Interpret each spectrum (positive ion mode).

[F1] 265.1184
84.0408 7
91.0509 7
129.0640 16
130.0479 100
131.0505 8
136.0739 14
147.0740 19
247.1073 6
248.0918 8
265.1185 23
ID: C13H16N2O4, seen as [M+H]+. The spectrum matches Phenylacetylglutamine, N=C(O)CCC(N=C(O)Cc1ccccc1)C(=O)O (MSI level 2). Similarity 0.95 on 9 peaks. Retention 2.2 min.
Fragment ions: m/z 265.1185 precursor; m/z 248.0918 C13H14NO4+ (NH3 lost); m/z 247.1073 C13H15N2O3+ (H2O lost); m/z 136.0739 C8H10NO+ (*N=C(O)Cc1ccccc1); m/z 130.0479 C5H8NO3+ (*C(CCC(=N)O)C(=O)O); m/z 129.0640 C5H9N2O2+ (C8H8O2 lost); m/z 91.0509 C2H7N2O2+ (C11H10O2 lost)

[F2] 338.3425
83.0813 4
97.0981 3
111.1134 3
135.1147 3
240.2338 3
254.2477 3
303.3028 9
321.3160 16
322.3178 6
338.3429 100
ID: Lipid FA 22:1 amide (C22H43NO, [M+H]+); chains and positions are not fixed. Estimated probability 0.93. Retention 5.9 min.
Fragment ions: m/z 338.3429 precursor; m/z 321.3160 C22H41O+ (NH3 lost); m/z 303.3028 C22H39+ (H2O + NH3 lost); m/z 254.2477 C16H32NO+ (C6H12 lost); m/z 135.1147 C10H15+

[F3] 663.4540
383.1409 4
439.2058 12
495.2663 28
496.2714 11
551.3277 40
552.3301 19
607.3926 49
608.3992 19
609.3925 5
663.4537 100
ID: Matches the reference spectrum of Tris(2,4-di-tert-butylphenyl)phosphate. Formula C42H63O4P, ion [M+H]+, structure CC(C)(C)c1ccc(OP(=O)(Oc2ccc(C(C)(C)C)cc2C(C)(C)C)Oc2ccc(C(C)(C)C)cc2C(C)(C)C)c(C(C)(C)C)c1. Retention 6.3 min.
Fragment ions: m/z 663.4537 precursor; m/z 607.3926 C38H56O4P+ (C4H8 lost); m/z 551.3277 C34H48O4P+ (C8H16 lost); m/z 495.2663 C30H40O4P+ (C12H24 lost); m/z 439.2058 C26H32O4P+; m/z 383.1409 C22H24O4P+

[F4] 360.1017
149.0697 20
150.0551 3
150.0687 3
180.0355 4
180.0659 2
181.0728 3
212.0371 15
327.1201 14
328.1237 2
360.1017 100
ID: Neutral formula C17H17N3O4S ([M+H]+); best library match Omeprazole sulfide 5-carboxylic acid, SMILES COc1ccc2[nH]c(SCc3ncc(C(=O)O)c(OC)c3C)nc2c1. Retention 2.6 min.
Fragment ions: m/z 360.1017 precursor; m/z 212.0371 C9H10NO3S+ (*SCc1ncc(C(=O)O)c(OC)c1C); m/z 180.0659 C9H10NO3+ (*Cc1ncc(C(=O)O)c(OC)c1C); m/z 150.0551 C8H8NO2+; m/z 149.0697 C8H9N2O+ (*c1nc2cc(OC)ccc2[nH]1)

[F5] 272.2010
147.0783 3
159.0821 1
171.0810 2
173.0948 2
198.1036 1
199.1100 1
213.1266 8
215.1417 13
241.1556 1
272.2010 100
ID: Neutral formula C18H25NO ([M+H]+); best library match Dextromethorphan, SMILES COc1ccc2c(c1)C13CCCCC1C(C2)N(C)CC3. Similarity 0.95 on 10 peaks. Retention 3.1 min.
Fragment ions: m/z 272.2010 precursor; m/z 241.1556 C17H21O+ (CH5N lost); m/z 215.1417 C15H19O+ (C3H7N lost); m/z 213.1266 C15H17O+ (C3H9N lost); m/z 199.1100 C14H15O+ (C4H11N lost); m/z 173.0948 C12H13O+ (C6H13N lost); m/z 171.0810 C12H11O+ (C6H15N lost); m/z 147.0783 C10H11O+ (C8H15N lost)

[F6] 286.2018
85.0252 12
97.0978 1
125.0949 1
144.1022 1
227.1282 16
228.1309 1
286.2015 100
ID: The ion is C15H28NO4+. Estimated probability 1.00. Retention 2.9 min.
Fragment ions: m/z 286.2015 precursor; m/z 227.1282 C12H19O4+ (C3H9N lost); m/z 144.1022 C7H14NO2+ (C8H14O2 lost); m/z 125.0949 C8H13O+ (C7H15NO3 lost)

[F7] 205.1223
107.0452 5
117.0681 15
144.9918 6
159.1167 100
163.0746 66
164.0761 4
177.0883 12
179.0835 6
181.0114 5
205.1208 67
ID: The ion is C13H17O2+. Likely class: Phenylpropanoic acids. Estimated probability 1.00. Retention 2.8 min.
Fragment ions: m/z 205.1208 precursor; m/z 177.0883 C11H13O2+ (C2H4 lost); m/z 163.0746 C10H11O2+ (C3H6 lost); m/z 159.1167 C12H15+ (CH2O2 lost); m/z 117.0681 C9H9+ (C4H8O2 lost)

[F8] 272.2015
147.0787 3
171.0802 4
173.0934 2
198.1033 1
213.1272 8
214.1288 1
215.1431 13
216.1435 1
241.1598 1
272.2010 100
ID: The ion is C18H26NO+. Estimated probability 1.00. Retention 3.0 min.
Fragment ions: m/z 272.2010 precursor; m/z 241.1598 C17H21O+ (CH5N lost); m/z 215.1431 C15H19O+ (C3H7N lost); m/z 213.1272 C15H17O+ (C3H9N lost); m/z 171.0802 C12H11O+ (C6H15N lost); m/z 147.0787 C10H11O+ (C8H15N lost)

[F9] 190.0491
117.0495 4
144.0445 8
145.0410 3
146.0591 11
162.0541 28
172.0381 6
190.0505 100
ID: Ion C10H8NO3+, likely [M+H]+ of C10H7NO3; structure open. Estimated probability 0.98. Retention 2.0 min.
Fragment ions: m/z 190.0505 precursor; m/z 172.0381 C10H6NO2+ (H2O lost); m/z 162.0541 C9H8NO2+ (CO lost); m/z 146.0591 C9H8NO+ (CO2 lost); m/z 144.0445 C9H6NO+ (CH2O2 lost)

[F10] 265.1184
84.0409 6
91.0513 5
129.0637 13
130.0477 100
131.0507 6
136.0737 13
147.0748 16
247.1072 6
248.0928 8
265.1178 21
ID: Level 2: Phenylacetylglutamine | C13H16N2O4 | [M+H]+ | N=C(O)CCC(N=C(O)Cc1ccccc1)C(=O)O. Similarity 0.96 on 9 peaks. Retention 2.2 min.
Fragment ions: m/z 265.1178 precursor; m/z 248.0928 C13H14NO4+ (NH3 lost); m/z 247.1072 C13H15N2O3+ (H2O lost); m/z 147.0748 C5H11N2O3+ (C8H6O lost); m/z 136.0737 C8H10NO+ (*N=C(O)Cc1ccccc1); m/z 130.0477 C5H8NO3+ (*C(CCC(=N)O)C(=O)O); m/z 129.0637 C5H9N2O2+ (C8H8O2 lost); m/z 91.0513 C2H7N2O2+ (C11H10O2 lost)

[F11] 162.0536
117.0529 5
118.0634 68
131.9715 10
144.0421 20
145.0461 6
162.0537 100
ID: Ion C9H8NO2+, likely [M+H]+ of C9H7NO2; structure open. Estimated probability 0.92. Retention 2.4 min.
Fragment ions: m/z 162.0537 precursor; m/z 144.0421 C9H6NO+ (H2O lost); m/z 118.0634 C8H8N+ (CO2 lost)
Structure candidates for C9H7NO2 [M+H]+, most likely first: 0.17 Indole-3-carboxylic acid, O=C(O)c1c[nH]c2ccccc12; 0.83 not listed

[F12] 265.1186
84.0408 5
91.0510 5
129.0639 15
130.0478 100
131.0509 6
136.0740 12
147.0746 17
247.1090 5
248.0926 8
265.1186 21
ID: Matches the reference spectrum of Phenylacetylglutamine. Formula C13H16N2O4, ion [M+H]+, structure N=C(O)CCC(N=C(O)Cc1ccccc1)C(=O)O. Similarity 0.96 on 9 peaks. Retention 2.2 min.
Fragment ions: m/z 265.1186 precursor; m/z 248.0926 C13H14NO4+ (NH3 lost); m/z 247.1090 C13H15N2O3+ (H2O lost); m/z 147.0746 C5H11N2O3+ (C8H6O lost); m/z 136.0740 C8H10NO+ (*N=C(O)Cc1ccccc1); m/z 130.0478 C5H8NO3+ (*C(CCC(=N)O)C(=O)O); m/z 129.0639 C5H9N2O2+ (C8H8O2 lost); m/z 91.0510 C2H7N2O2+ (C11H10O2 lost)

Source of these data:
Species: Homo sapiens
Instrument: maXis
Clinical group: healthy
Material: urine
Dataset: DrugMetabolism
Repository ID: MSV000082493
